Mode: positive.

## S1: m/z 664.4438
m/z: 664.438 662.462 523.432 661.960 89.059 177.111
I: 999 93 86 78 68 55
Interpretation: Not annotated. It comes off at 16.8 min.

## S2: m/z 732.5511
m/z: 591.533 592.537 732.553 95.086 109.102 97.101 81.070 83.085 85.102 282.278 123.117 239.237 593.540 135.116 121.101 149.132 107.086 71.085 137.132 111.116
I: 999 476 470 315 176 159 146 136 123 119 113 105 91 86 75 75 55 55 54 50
label: [C38H71O4+ (loss of C2H8NO4P)] - [precursor] [C7H11+] [C8H13+] [C7H13+] [C6H9+] [C6H11+] [C6H13+] [C18H36NO+] [C9H15+] [C16H31O+] - [C10H15+] [C9H13+] [C11H17+] [C8H11+] [C5H11+] [C10H17+] [C8H15+]
Interpretation: [M+H]+ of PE 35:1, C40H78NO8P (rule-based lipid annotation). Sum composition; the individual chains are not resolved. It comes off at 18.0 min.

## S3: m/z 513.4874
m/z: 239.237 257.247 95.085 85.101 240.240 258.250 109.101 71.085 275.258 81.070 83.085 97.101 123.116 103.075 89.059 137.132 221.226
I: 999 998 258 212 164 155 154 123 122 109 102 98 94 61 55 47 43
label: [C16H31O+] [C16H33O2+] [C7H11+] [C6H13+] - - [C8H13+] [C5H11+] [C16H35O3+] [C6H9+] [C6H11+] [C7H13+] [C9H15+] [C5H11O2+] - [C10H17+] [C16H29+]
Interpretation: Composition C32H65O4+; not identified further. Likely class: Fatty Acyls. It comes off at 15.8 min.

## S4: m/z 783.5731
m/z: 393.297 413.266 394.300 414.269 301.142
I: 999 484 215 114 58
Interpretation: No annotation. It comes off at 17.8 min.

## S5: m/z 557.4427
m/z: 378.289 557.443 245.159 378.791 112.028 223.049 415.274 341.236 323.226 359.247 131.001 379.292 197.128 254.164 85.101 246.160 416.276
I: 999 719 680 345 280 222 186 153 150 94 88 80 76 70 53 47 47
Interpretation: No confident match or formula. It comes off at 16.2 min.

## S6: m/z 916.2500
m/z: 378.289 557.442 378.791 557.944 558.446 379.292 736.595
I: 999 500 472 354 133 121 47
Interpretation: Unknown. It comes off at 16.3 min.

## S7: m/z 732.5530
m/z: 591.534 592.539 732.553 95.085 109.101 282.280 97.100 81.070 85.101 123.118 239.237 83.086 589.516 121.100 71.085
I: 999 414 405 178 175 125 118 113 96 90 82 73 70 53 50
label: [C38H71O4+ (loss of C2H8NO4P)] - [precursor] [C7H11+] [C8H13+] [C18H36NO+] [C7H13+] [C6H9+] [C6H13+] [C9H15+] [C16H31O+] [C6H11+] [C38H69O4+ (loss of C2H10NO4P)] - [C5H11+]
Interpretation: Fragments are those of a phosphatidylethanolamine. Mass fits PE 35:1, C40H78NO8P, as [M+H]+. It comes off at 17.0 min.

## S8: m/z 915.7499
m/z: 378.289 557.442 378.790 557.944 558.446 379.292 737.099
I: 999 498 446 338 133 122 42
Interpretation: Not annotated. It comes off at 16.3 min.

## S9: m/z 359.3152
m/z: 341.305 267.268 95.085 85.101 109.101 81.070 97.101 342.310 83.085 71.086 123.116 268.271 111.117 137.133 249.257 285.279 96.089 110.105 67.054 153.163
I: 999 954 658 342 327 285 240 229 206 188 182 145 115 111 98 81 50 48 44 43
label: [C21H41O3+ (loss of H2O)] [C18H35O+ (loss of C3H8O3)] [C7H11+] [C6H13+] [C8H13+] [C6H9+] [C7H13+] - [C6H11+] [C5H11+] [C9H15+] - [C8H15+] [C10H17+] [C18H33+ (loss of C3H10O4)] [C18H37O2+ (loss of C3H6O2)] - - [C5H7+] -
Interpretation: C21H42O4, [M+H]+: MG 18:0 or an isomer (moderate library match). The spectrum gives chain length, not branching or attachment site. (monoacylglycerol). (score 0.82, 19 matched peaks). It comes off at 16.0 min.

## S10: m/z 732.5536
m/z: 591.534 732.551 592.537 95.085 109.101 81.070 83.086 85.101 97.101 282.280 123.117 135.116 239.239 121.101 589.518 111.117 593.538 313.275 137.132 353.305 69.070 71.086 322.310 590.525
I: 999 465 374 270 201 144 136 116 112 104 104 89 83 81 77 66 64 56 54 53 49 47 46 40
label: [C38H71O4+ (loss of C2H8NO4P)] [precursor] - [C7H11+] [C8H13+] [C6H9+] [C6H11+] [C6H13+] [C7H13+] [C18H36NO+] [C9H15+] [C10H15+] - [C9H13+] [C38H69O4+ (loss of C2H10NO4P)] [C8H15+] - [C19H37O3+] [C10H17+] [C22H41O3+] [C5H9+] [C5H11+] [C21H40NO+] [C34H73NO4P+ (loss of C6H6O4)]
Interpretation: [M+H]+ of PE 35:1, C40H78NO8P (rule-based lipid annotation). Only the total of carbons and double bonds is known. It comes off at 17.3 min.

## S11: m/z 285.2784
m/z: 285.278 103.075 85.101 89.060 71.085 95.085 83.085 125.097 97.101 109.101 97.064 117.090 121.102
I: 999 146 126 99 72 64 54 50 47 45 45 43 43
label: [precursor] [C5H11O2+ (loss of C13H26)] [C6H13+] - [C5H11+] [C7H11+ (loss of C11H26O2)] [C6H11+] [C8H13O+ (loss of C10H24O)] [C7H13+ (loss of C11H24O2)] [C8H13+ (loss of C10H24O2)] [C6H9O+ (loss of C12H28O)] [C6H13O2+ (loss of C12H24)] -
Interpretation: Composition C18H37O2+; not identified further. Likely class: Fatty Acyls. It comes off at 17.2 min.

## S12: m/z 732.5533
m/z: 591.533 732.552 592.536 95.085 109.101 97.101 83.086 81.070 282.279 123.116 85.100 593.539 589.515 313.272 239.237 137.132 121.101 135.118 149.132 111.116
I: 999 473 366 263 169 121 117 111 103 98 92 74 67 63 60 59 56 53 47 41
label: [C38H71O4+ (loss of C2H8NO4P)] [precursor] - [C7H11+] [C8H13+] [C7H13+] [C6H11+] [C6H9+] [C18H36NO+] [C9H15+] - - [C38H69O4+ (loss of C2H10NO4P)] [C19H37O3+] [C16H31O+] [C10H17+] [C9H13+] [C10H15+] [C11H17+] -
Interpretation: Fragments are those of a phosphatidylethanolamine. Mass fits PE 35:1, C40H78NO8P, as [M+H]+. Only the total of carbons and double bonds is known. It comes off at 18.0 min.

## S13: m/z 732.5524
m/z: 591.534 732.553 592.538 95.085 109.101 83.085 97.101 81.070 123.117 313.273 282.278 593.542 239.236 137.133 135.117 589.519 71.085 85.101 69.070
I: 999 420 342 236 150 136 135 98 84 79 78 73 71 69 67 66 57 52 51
label: [C38H71O4+ (loss of C2H8NO4P)] [precursor] - [C7H11+] [C8H13+] [C6H11+] [C7H13+] [C6H9+] [C9H15+] [C19H37O3+] [C18H36NO+] - [C16H31O+] [C10H17+] [C10H15+] [C38H69O4+ (loss of C2H10NO4P)] [C5H11+] [C6H13+] [C5H9+]
Interpretation: PE 35:1, C40H78NO8P, [M+H]+; phosphatidylethanolamine by its class-specific fragments. It comes off at 17.6 min.

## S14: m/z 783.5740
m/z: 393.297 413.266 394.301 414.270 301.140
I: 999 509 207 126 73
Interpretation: No confident match or formula. It comes off at 17.8 min.

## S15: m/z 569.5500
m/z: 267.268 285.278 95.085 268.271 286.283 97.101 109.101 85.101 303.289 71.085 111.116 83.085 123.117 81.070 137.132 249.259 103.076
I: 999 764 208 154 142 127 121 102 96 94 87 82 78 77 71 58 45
label: [C18H35O+] [C18H37O2+] [C7H11+] - - [C7H13+] [C8H13+] [C6H13+] [C18H39O3+] [C5H11+] [C8H15+] [C6H11+] [C9H15+] [C6H9+] [C10H17+] [C18H33+] -
Interpretation: Composition C36H73O4+; not identified further. It comes off at 17.3 min.

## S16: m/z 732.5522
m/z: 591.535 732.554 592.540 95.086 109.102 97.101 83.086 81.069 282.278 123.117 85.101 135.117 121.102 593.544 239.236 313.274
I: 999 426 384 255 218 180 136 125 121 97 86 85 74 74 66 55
label: [C38H71O4+ (loss of C2H8NO4P)] [precursor] - [C7H11+] [C8H13+] [C7H13+] [C6H11+] [C6H9+] [C18H36NO+] [C9H15+] [C6H13+] [C10H15+] [C9H13+] - [C16H31O+] [C19H37O3+]
Interpretation: Level 3: PE 35:1 | C40H78NO8P | [M+H]+. It comes off at 17.0 min.

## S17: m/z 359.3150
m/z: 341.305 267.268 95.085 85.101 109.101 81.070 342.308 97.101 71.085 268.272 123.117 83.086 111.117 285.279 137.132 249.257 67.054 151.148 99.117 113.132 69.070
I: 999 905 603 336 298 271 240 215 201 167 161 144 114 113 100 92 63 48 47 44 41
label: [C21H41O3+ (loss of H2O)] [C18H35O+ (loss of C3H8O3)] [C7H11+] [C6H13+] [C8H13+] [C6H9+] - [C7H13+] [C5H11+] - [C9H15+] [C6H11+] [C8H15+] [C18H37O2+ (loss of C3H6O2)] [C10H17+] [C18H33+ (loss of C3H10O4)] [C5H7+] [C11H19+] [C7H15+] - [C5H9+]
Interpretation: MG 18:0, C21H42O4, [M+H]+ (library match). The spectrum gives chain length, not branching or attachment site. Compound class: monoacylglycerol. It comes off at 16.2 min.

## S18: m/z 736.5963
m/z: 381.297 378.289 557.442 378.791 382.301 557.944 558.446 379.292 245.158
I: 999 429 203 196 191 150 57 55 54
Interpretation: No annotation. It comes off at 16.2 min.

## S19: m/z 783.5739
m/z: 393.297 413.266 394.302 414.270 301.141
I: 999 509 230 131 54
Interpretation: No confident match or formula. It comes off at 17.9 min.

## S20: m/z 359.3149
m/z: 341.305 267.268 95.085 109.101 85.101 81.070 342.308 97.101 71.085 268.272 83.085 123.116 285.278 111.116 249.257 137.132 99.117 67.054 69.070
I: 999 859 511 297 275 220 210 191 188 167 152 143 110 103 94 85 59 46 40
label: [C21H41O3+ (loss of H2O)] [C18H35O+ (loss of C3H8O3)] [C7H11+] [C8H13+] [C6H13+] [C6H9+] - [C7H13+] [C5H11+] - [C6H11+] [C9H15+] [C18H37O2+ (loss of C3H6O2)] [C8H15+] [C18H33+ (loss of C3H10O4)] [C10H17+] [C7H15+] [C5H7+] [C5H9+]
Interpretation: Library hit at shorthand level: MG 18:0 | C21H42O4 | [M+H]+. Branching and the place of the chain on the backbone are not determined. Class: monoacylglycerol. It comes off at 16.3 min.

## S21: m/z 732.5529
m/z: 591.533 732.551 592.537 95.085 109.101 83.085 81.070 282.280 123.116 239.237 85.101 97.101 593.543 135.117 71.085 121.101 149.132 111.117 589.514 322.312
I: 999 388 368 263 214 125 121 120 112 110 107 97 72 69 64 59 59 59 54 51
label: [C38H71O4+ (loss of C2H8NO4P)] [precursor] - [C7H11+] [C8H13+] [C6H11+] [C6H9+] [C18H36NO+] [C9H15+] [C16H31O+] [C6H13+] [C7H13+] - [C10H15+] [C5H11+] [C9H13+] [C11H17+] [C8H15+] - -
Interpretation: Level 3: PE 35:1 | C40H78NO8P | [M+H]+. Sum composition; the individual chains are not resolved. It comes off at 17.3 min.

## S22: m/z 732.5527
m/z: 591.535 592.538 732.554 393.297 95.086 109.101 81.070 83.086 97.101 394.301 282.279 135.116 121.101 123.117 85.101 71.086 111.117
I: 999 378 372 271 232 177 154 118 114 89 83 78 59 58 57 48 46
label: [C38H71O4+ (loss of C2H8NO4P)] - [precursor] - [C7H11+] [C8H13+] [C6H9+] [C6H11+] [C7H13+] - [C18H36NO+] [C10H15+] [C9H13+] [C9H15+] [C6H13+] [C5H11+] [C8H15+]
Interpretation: PE 35:1, C40H78NO8P, [M+H]+; phosphatidylethanolamine by its class-specific fragments. Sum composition; the individual chains are not resolved. It comes off at 17.8 min.

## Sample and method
Species: Burkholderia
MS platform: impact
Medium: LB
Time: 48 h
Extract: ethyl acetate
Title: Burkholderia trimethoprim LB
